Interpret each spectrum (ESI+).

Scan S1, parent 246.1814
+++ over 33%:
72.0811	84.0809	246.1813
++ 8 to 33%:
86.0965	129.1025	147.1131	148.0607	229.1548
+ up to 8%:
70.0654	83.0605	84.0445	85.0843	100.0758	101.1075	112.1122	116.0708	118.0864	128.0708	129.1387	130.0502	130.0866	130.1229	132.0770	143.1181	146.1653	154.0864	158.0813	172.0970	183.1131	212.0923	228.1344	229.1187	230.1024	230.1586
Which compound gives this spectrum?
Ion C11H24N3O3+, likely [M+H]+ of C11H23N3O3; structure open. Likely class: Carboxylic acids and derivatives. RT = 15 s.
Possible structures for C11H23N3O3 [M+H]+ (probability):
- N8-succinylspermidine, NCCCNCCCCNC(=O)CCC(=O)O: 0.45
- other: 0.55
Peaks:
- 246.1813 C11H24N3O3+ (precursor)
- 229.1548 C11H21N2O3+ (loss of NH3)
- 183.1131 C9H15N2O2+ (loss of C2H9NO)
- 172.0970 C8H14NO3+ (loss of C3H10N2)
- 158.0813 C7H12NO3+ (loss of C4H12N2)
- 147.1131 C6H15N2O2+ (loss of C5H9NO)
- 130.1229 C7H16NO+ (loss of C4H8N2O2)
- 130.0866 C6H12NO2+ (loss of C5H12N2O)
- 129.1025 C6H13N2O+ (loss of C5H11NO2)
- 116.0708 C5H10NO2+ (loss of C6H14N2O)
- 112.1122 C7H14N+ (loss of C4H10N2O3)
- 101.1075 C5H13N2+ (loss of C6H11NO3)
- 86.0965 C5H12N+ (loss of C6H12N2O3)
- 84.0809 C5H10N+ (loss of C6H14N2O3)
- 84.0445 C4H6NO+ (loss of C7H18N2O2)
- 72.0811 C4H10N+ (loss of C7H14N2O3)
- 70.0654 C4H8N+ (loss of C7H16N2O3)

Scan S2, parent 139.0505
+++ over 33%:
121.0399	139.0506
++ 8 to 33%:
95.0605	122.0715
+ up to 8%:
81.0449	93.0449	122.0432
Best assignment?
[M+H]+ of Urocanic acid (C6H6N2O2); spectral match. O=C(O)C=Cc1cnc[nH]1. Belongs to Azoles. RT = 15 s.
Peaks:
- 139.0506 C6H7N2O2+ (precursor)
- 121.0399 C6H5N2O+ (loss of H2O)
- 95.0605 C5H7N2+ (loss of CO2)
- 93.0449 C5H5N2+ (loss of CH2O2)

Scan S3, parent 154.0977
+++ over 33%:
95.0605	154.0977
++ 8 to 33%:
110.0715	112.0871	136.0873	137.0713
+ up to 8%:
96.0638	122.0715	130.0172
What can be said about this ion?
Ion formula C7H12N3O+; adduct and structure open. RT = 18 s.
Peaks:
- 154.0977 C7H12N3O+ (precursor)
- 137.0713 C7H9N2O+ (loss of NH3)
- 136.0873 C7H10N3+ (loss of H2O)
- 122.0715 C6H8N3+ (loss of CH4O)
- 112.0871 C5H10N3+ (loss of C2H2O)
- 110.0715 C5H8N3+ (loss of C2H4O)
- 95.0605 C5H7N2+ (loss of C2H5NO)

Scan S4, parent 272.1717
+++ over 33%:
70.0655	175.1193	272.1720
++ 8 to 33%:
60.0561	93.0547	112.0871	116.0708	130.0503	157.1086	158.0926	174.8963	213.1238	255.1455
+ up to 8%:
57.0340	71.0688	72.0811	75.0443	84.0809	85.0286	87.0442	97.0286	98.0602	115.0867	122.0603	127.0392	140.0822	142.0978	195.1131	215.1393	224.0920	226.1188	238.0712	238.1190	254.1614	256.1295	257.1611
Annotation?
Level 3: C11H21N5O3 | [M+H]+ | Prolylarginine or isomer | N=C(N)NCCCC(NC(=O)C1CCCN1)C(=O)O. Belongs to Carboxylic acids and derivatives. RT = 18 s.
Peaks:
- 272.1720 C11H22N5O3+ (precursor)
- 255.1455 C11H19N4O3+ (loss of NH3)
- 254.1614 C11H20N5O2+ (loss of H2O)
- 226.1188 C10H16N3O3+ (loss of CH6N2)
- 213.1238 C10H17N2O3+ (loss of CH5N3)
- 195.1131 C10H15N2O2+ (loss of CH7N3O)
- 175.1193 C6H15N4O2+ (loss of C5H7NO)
- 158.0926 C6H12N3O2+ (loss of C5H10N2O)
- 157.1086 C6H13N4O+ (loss of C5H9NO2)
- 140.0822 C6H10N3O+ (loss of C5H12N2O2)
- 130.0503 C5H8NO3+ (loss of C6H14N4)
- 116.0708 C5H10NO2+ (loss of C6H12N4O)
- 115.0867 C5H11N2O+ (loss of C6H11N3O2)
- 112.0871 C5H10N3+ (loss of C6H12N2O3)
- 98.0602 C5H8NO+ (loss of C6H14N4O2)
- 84.0809 C5H10N+ (loss of C6H12N4O3)
- 72.0811 C4H10N+
- 70.0655 C4H8N+

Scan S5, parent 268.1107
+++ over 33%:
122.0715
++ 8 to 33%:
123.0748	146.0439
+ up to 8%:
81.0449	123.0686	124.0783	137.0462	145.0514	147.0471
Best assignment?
Not annotated. RT = 18 s

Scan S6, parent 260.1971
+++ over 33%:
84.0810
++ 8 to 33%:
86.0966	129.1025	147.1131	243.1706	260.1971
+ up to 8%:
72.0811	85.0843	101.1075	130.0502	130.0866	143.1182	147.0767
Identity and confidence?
H-Lys-Leu-OH, C12H25N3O3, [M+H]+, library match (level 2). SMILES CC(C)CC(NC(=O)C(N)CCCCN)C(=O)O Ambiguous: Lysyl-Isoleucine (CCC(C)C(NC(=O)C(N)CCCCN)C(=O)O) fits too. Belongs to Organic acids and derivatives / Carboxylic acids and derivatives. RT = 20 s.
Peaks:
- 260.1971 C12H26N3O3+ (precursor)
- 243.1706 C12H23N2O3+ (loss of NH3)
- 147.1131 C6H15N2O2+ (loss of C6H11NO)
- 147.0767 C5H11N2O3+ (loss of C7H15N)
- 130.0866 C6H12NO2+ (loss of C6H14N2O)
- 130.0502 C5H8NO3+ (loss of C7H18N2)
- 129.1025 C6H13N2O+ (loss of C6H13NO2)
- 101.1075 C5H13N2+ (loss of C7H13NO3)
- 86.0966 C5H12N+ (loss of C7H14N2O3)
- 84.0810 C5H10N+ (loss of C7H16N2O3)

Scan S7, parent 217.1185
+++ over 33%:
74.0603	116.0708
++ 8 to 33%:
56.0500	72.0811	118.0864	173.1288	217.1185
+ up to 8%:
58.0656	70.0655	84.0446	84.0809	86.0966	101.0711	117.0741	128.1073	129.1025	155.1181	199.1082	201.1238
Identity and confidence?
C9H16N2O4, [M+H]+: H-thr-pro-oh or an isomer (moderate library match). CC(O)C(N)C(=O)N1CCCC1C(=O)O. Class: Carboxylic acids and derivatives. RT = 20 s.
Peaks:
- 217.1185 C9H17N2O4+ (precursor)
- 199.1082 C9H15N2O3+ (loss of H2O)
- 129.1025 C6H13N2O+ (loss of C3H4O3)
- 116.0708 C5H10NO2+ (loss of C4H7NO2)
- 101.0711 C4H9N2O+ (loss of C5H8O3)
- 86.0966 C5H12N+ (loss of C4H5NO4)
- 84.0809 C5H10N+ (loss of C4H7NO4)
- 84.0446 C4H6NO+ (loss of C5H11NO3)
- 74.0603 C3H8NO+ (loss of C6H9NO3)
- 72.0811 C4H10N+ (loss of C5H7NO4)
- 70.0655 C4H8N+ (loss of C5H9NO4)
- 58.0656 C3H8N+ (loss of C6H9NO4)
- 56.0500 C3H6N+ (loss of C6H11NO4)

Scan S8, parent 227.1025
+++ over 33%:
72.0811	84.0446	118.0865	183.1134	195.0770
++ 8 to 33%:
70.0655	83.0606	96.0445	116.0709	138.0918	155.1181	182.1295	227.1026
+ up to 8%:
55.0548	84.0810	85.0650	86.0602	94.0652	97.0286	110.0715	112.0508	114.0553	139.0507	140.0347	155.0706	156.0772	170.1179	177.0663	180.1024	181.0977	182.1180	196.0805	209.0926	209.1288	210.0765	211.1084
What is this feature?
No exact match. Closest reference: Pyroglutamylvaline, CC(C)C(NC(=O)C1CCC(=O)N1)C(=O)O ([M+H]+ 229.1183), shifted by -2.0157 (-H2). Formula C10H14N2O4, [M+H]+. Likely change: two fewer hydrogens (one more ring or double bond). The formula is firmer than the structure. RT = 21 s.
Peaks:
- 227.1026 C10H15N2O4+ (precursor)
- 209.0926 C10H13N2O3+ (loss of H2O)
- 183.1134 C9H15N2O2+ (loss of CO2)
- 181.0977 C9H13N2O2+ (loss of CH2O2)
- 155.1181 C8H15N2O+ (loss of C2O3)
- 138.0918 C8H12NO+ (loss of C2H3NO3)
- 118.0865 C5H12NO2+ (loss of C5H3NO2)
- 116.0709 C5H10NO2+ (loss of C5H5NO2)
- 114.0553 C5H8NO2+ (loss of C5H7NO2)
- 84.0810 C5H10N+ (loss of C5H5NO4)
- 84.0446 C4H6NO+ (loss of C6H9NO3)
- 72.0811 C4H10N+ (loss of C6H5NO4)
- 70.0655 C4H8N+ (loss of C6H7NO4)
- 55.0548 C4H7+ (loss of C6H8N2O4)

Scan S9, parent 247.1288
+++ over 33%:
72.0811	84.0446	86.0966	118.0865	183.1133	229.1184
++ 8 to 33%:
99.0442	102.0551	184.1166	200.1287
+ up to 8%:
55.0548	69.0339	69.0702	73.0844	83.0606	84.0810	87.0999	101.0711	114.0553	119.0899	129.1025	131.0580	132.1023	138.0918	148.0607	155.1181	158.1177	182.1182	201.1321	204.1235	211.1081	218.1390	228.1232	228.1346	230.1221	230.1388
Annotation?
Ion C10H19N2O5+, likely [M+H]+ of C10H18N2O5; structure open. Likely class: Carboxylic acids and derivatives. RT = 22 s.
Possible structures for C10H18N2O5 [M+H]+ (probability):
- H-glu-val-oh, CC(C)C(NC(=O)C(N)CCC(=O)O)C(=O)O: 0.49
- gamma-glutamylvaline, CC(C)C(NC(=O)CCC(N)C(=O)O)C(=O)O: 0.09
- other: 0.42
Peaks:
- 229.1184 C10H17N2O4+ (loss of H2O)
- 211.1081 C10H15N2O3+ (loss of 2 H2O)
- 204.1235 C9H18NO4+ (loss of HNCO)
- 183.1133 C9H15N2O2+ (loss of CH2O2 + H2O)
- 155.1181 C8H15N2O+ (loss of C2H4O4)
- 148.0607 C5H10NO4+ (loss of C5H9NO)
- 138.0918 C8H12NO+ (loss of C2H7NO4)
- 132.1023 C6H14NO2+ (loss of C4H5NO3)
- 129.1025 C6H13N2O+ (loss of C4H6O4)
- 118.0865 C5H12NO2+ (loss of C5H7NO3)
- 102.0551 C4H8NO2+ (loss of C6H11NO3)
- 99.0442 C5H7O2+ (loss of C5H12N2O3)
- 86.0966 C5H12N+ (loss of C5H7NO5)
- 84.0446 C4H6NO+ (loss of C6H13NO4)
- 72.0811 C4H10N+ (loss of C6H9NO5)

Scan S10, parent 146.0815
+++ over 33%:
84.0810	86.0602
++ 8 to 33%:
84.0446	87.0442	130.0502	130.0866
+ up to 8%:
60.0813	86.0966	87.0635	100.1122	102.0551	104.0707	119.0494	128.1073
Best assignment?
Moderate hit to 4-acetamidobutanoate, CC(=O)NCCCC(=O)O; C6H11NO3 as [M+H]+. The formula is firmer than the structure. Class: Organic acids and derivatives > Carboxylic acids and derivatives. RT = 24 s.
Peaks:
- 104.0707 C4H10NO2+ (loss of C2H2O)
- 87.0442 C4H7O2+ (loss of C2H5NO)
- 86.0602 C4H8NO+ (loss of C2H4O2)
- 84.0810 C5H10N+ (loss of CH2O3)

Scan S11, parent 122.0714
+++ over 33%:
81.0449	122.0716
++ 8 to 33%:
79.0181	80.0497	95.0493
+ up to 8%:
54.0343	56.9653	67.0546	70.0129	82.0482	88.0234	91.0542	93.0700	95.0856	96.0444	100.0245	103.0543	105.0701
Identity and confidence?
Ion formula C6H8N3+; adduct and structure open. Possibly formed in the source. RT = 26 s.
Peaks:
- 122.0716 C6H8N3+ (precursor)
- 81.0449 C4H5N2+ (loss of C2H3N)
- 80.0497 C5H6N+ (loss of CH2N2)

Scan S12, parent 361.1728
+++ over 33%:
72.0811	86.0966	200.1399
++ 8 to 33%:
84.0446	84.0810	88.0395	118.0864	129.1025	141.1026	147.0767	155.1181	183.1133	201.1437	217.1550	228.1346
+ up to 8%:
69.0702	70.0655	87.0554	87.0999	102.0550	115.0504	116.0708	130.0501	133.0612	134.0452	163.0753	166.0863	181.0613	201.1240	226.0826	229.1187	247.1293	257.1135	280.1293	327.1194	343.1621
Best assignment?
Ion C14H25N4O7+, likely [M+H]+ of C14H24N4O7; structure open. RT = 27 s.
Peaks:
- 280.1293 C13H18N3O4+ (loss of CH7NO3)
- 257.1135 C11H17N2O5+ (loss of C3H8N2O2)
- 247.1293 C10H19N2O5+ (loss of C4H6N2O2)
- 229.1187 C10H17N2O4+ (loss of C4H8N2O3)
- 228.1346 C10H18N3O3+ (loss of C4H7NO4)
- 226.0826 C9H12N3O4+ (loss of C5H13NO3)
- 217.1550 C10H21N2O3+ (loss of C4H4N2O4)
- 201.1240 C9H17N2O3+ (loss of C5H8N2O4)
- 200.1399 C9H18N3O2+ (loss of C5H7NO5)
- 183.1133 C9H15N2O2+ (loss of C5H10N2O5)
- 166.0863 C9H12NO2+ (loss of C5H13N3O5)
- 163.0753 C10H11O2+ (loss of C4H14N4O5)
- 155.1181 C8H15N2O+
- 147.0767 C5H11N2O3+
- 141.1026 C7H13N2O+
- 134.0452 C4H8NO4+
- 130.0501 C5H8NO3+
- 129.1025 C6H13N2O+
- 118.0864 C5H12NO2+
- 116.0708 C5H10NO2+
- 115.0504 C4H7N2O2+
- 102.0550 C4H8NO2+
- 88.0395 C3H6NO2+
- 87.0554 C3H7N2O+
- 86.0966 C5H12N+
- 84.0810 C5H10N+
- 84.0446 C4H6NO+
- 72.0811 C4H10N+
- 70.0655 C4H8N+
- 69.0702 C5H9+

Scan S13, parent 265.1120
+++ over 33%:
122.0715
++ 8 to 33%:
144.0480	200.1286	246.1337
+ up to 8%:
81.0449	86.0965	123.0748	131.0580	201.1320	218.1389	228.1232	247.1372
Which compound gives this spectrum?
Ion formula C12H17N4OS+; adduct and structure open. Likely class: Diazines. RT = 27 s.
Peaks:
- 144.0480 C6H10NOS+ (loss of C6H7N3)
- 122.0715 C6H8N3+ (loss of C6H9NOS)

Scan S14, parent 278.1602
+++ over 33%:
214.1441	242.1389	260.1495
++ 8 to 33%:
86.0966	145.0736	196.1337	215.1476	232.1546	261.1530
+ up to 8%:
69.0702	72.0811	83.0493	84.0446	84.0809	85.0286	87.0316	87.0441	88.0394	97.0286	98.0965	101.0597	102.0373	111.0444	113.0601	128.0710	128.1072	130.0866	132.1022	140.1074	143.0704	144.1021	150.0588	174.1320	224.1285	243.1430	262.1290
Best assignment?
Ion C12H24NO6+, likely [M+H]+ of C12H23NO6; structure open. RT = 29 s.
Peaks:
- 262.1290 C11H20NO6+ (loss of CH4)
- 260.1495 C12H22NO5+ (loss of H2O)
- 242.1389 C12H20NO4+ (loss of 2 H2O)
- 232.1546 C11H22NO4+ (loss of CH2O2)
- 214.1441 C11H20NO3+ (loss of CH2O2 + H2O)
- 196.1337 C11H18NO2+ (loss of CH6O4)
- 144.1021 C7H14NO2+ (loss of C5H10O4)
- 140.1074 C8H14NO+ (loss of C4H10O5)
- 132.1022 C6H14NO2+ (loss of C6H10O4)
- 130.0866 C6H12NO2+ (loss of C6H12O4)
- 128.1072 C7H14NO+ (loss of C5H10O5)
- 128.0710 C6H10NO2+ (loss of C6H14O4)
- 98.0965 C6H12N+ (loss of C6H12O6)
- 97.0286 C5H5O2+ (loss of C7H19NO4)
- 88.0394 C3H6NO2+ (loss of C9H18O4)
- 86.0966 C5H12N+ (loss of C7H12O6)
- 85.0286 C4H5O2+ (loss of C8H19NO4)
- 84.0809 C5H10N+ (loss of C7H14O6)

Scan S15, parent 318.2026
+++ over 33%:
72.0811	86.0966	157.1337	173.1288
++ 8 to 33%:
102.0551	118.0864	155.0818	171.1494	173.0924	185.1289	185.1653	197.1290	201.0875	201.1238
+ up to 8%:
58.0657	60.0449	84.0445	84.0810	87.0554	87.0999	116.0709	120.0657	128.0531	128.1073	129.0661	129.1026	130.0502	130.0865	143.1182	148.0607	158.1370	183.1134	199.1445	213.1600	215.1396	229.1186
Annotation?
Ion C14H28N3O5+, likely [M+H]+ of C14H27N3O5; structure open. Likely class: Polypeptides. RT = 30 s.
Peaks:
- 229.1186 C10H17N2O4+ (loss of C4H11NO)
- 213.1600 C11H21N2O2+ (loss of C3H7NO3)
- 201.1238 C9H17N2O3+ (loss of C5H11NO2)
- 201.0875 C8H13N2O4+ (loss of C6H15NO)
- 199.1445 C10H19N2O2+ (loss of C4H9NO3)
- 197.1290 C10H17N2O2+ (loss of C4H11NO3)
- 185.1653 C10H21N2O+ (loss of C4H7NO4)
- 185.1289 C9H17N2O2+ (loss of C5H11NO3)
- 173.1288 C8H17N2O2+ (loss of C6H11NO3)
- 173.0924 C7H13N2O3+ (loss of C7H15NO2)
- 171.1494 C9H19N2O+ (loss of C5H9NO4)
- 157.1337 C8H17N2O+ (loss of C6H11NO4)
- 155.0818 C7H11N2O2+ (loss of C7H17NO3)
- 143.1182 C7H15N2O+ (loss of C7H13NO4)
- 129.1026 C6H13N2O+ (loss of C8H15NO4)
- 120.0657 C4H10NO3+ (loss of C10H18N2O2)
- 118.0864 C5H12NO2+
- 102.0551 C4H8NO2+
- 87.0554 C3H7N2O+
- 86.0966 C5H12N+
- 84.0810 C5H10N+
- 84.0445 C4H6NO+
- 72.0811 C4H10N+

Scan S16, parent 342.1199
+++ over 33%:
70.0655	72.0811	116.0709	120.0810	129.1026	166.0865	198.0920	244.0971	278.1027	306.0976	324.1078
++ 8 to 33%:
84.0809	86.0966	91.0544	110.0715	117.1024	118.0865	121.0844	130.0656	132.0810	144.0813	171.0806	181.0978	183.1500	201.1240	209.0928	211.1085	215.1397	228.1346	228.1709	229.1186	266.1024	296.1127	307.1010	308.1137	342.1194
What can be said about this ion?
Ion C15H20NO8+, likely [M+H]+ of C15H19NO8; structure open. RT = 32 s.
Possible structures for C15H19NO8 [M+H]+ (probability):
- O=C(O)C(Cc1ccccc1)NC(=O)C1OC(O)C(O)C(O)C1O (in silico): 0.15
- O=CC(O)C(O)C(O)C(O)C(=O)NC(Cc1ccccc1)C(=O)O (in silico): 0.03
- other: 0.82
Peaks:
- 342.1194 C15H20NO8+ (precursor)
- 324.1078 C15H18NO7+ (loss of H2O)
- 306.0976 C15H16NO6+ (loss of 2 H2O)
- 296.1127 C14H18NO6+ (loss of CH2O2)
- 278.1027 C14H16NO5+ (loss of CH2O2 + H2O)
- 266.1024 C13H16NO5+ (loss of C2H4O3)
- 244.0971 C14H14NO3+ (loss of CH6O5)
- 198.0920 C13H12NO+ (loss of C2H8O7)
- 171.0806 C12H11O+ (loss of C3H9NO7)
- 166.0865 C9H12NO2+ (loss of C6H8O6)
- 144.0813 C10H10N+ (loss of C5H10O8)
- 132.0810 C9H10N+
- 130.0656 C9H8N+
- 120.0810 C8H10N+
- 118.0865 C5H12NO2+
- 116.0709 C5H10NO2+
- 91.0544 C7H7+
- 86.0966 C5H12N+
- 84.0809 C5H10N+
- 72.0811 C4H10N+
- 70.0655 C4H8N+

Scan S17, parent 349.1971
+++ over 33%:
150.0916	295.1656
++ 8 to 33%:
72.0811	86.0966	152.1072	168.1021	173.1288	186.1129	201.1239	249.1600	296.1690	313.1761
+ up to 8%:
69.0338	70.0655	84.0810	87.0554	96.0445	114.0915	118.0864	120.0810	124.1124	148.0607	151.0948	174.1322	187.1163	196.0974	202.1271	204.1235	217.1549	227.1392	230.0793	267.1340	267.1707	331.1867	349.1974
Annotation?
Ion C15H29N2O7+, likely [M+H]+ of C15H28N2O7; structure open. Likely class: Carboxylic acids and derivatives. RT = 33 s.
Peaks:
- 349.1974 C15H29N2O7+ (precursor)
- 331.1867 C15H27N2O6+ (loss of H2O)
- 313.1761 C15H25N2O5+ (loss of 2 H2O)
- 295.1656 C15H23N2O4+ (loss of 3 H2O)
- 267.1707 C14H23N2O3+ (loss of CH6O4)
- 249.1600 C14H21N2O2+ (loss of CH8O5)
- 227.1392 C11H19N2O3+ (loss of C4H10O4)
- 217.1549 C10H21N2O3+ (loss of C5H8O4)
- 201.1239 C9H17N2O3+ (loss of C6H12O4)
- 186.1129 C9H16NO3+ (loss of C6H13NO4)
- 173.1288 C8H17N2O2+ (loss of C7H12O5)
- 168.1021 C9H14NO2+ (loss of C6H15NO5)
- 152.1072 C9H14NO+ (loss of C6H15NO6)
- 150.0916 C9H12NO+ (loss of C6H17NO6)
- 148.0607 C5H10NO4+
- 120.0810 C8H10N+
- 86.0966 C5H12N+
- 84.0810 C5H10N+
- 72.0811 C4H10N+

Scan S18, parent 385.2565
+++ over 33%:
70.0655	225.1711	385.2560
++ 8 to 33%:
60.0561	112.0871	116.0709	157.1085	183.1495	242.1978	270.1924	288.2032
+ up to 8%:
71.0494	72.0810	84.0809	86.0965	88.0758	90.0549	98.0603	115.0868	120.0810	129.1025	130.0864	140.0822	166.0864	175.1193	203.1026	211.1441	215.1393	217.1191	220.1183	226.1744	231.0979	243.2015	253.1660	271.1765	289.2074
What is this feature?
Ion C17H33N6O4+, likely [M+H]+ of C17H32N6O4; structure open. Likely class: Carboxylic acids and derivatives. RT = 37 s.
Possible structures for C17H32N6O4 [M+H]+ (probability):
- Arg-Ile-Pro, CCC(C)C(NC(=O)C(N)CCCN=C(N)N)C(=O)N1CCCC1C(=O)O: 0.11
- other: 0.89
Peaks:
- 385.2560 C17H33N6O4+ (precursor)
- 288.2032 C12H26N5O3+ (loss of C5H7NO)
- 271.1765 C12H23N4O3+ (loss of C5H10N2O)
- 270.1924 C12H24N5O2+ (loss of C5H9NO2)
- 253.1660 C12H21N4O2+ (loss of C5H12N2O2)
- 242.1978 C11H24N5O+ (loss of C6H9NO3)
- 225.1711 C11H21N4O+ (loss of C6H12N2O3)
- 215.1393 C10H19N2O3+ (loss of C7H14N4O)
- 211.1441 C11H19N2O2+ (loss of C6H14N4O2)
- 183.1495 C10H19N2O+
- 175.1193 C6H15N4O2+
- 166.0864 C9H12NO2+
- 157.1085 C6H13N4O+
- 140.0822 C6H10N3O+
- 130.0864 C6H12NO2+
- 129.1025 C6H13N2O+
- 120.0810 C8H10N+
- 116.0709 C5H10NO2+
- 115.0868 C5H11N2O+
- 112.0871 C5H10N3+
- 98.0603 C5H8NO+
- 90.0549 C3H8NO2+
- 88.0758 C4H10NO+
- 86.0965 C5H12N+
- 84.0809 C5H10N+
- 72.0810 C4H10N+
- 71.0494 C4H7O+
- 70.0655 C4H8N+

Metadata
Source: Homo sapiens
Instrument: Q Exactive
Study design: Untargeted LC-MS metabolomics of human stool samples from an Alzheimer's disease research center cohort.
Material: stool
Study: U19 Stanford ADRC Samples
Keywords: metabolomics, stool samples
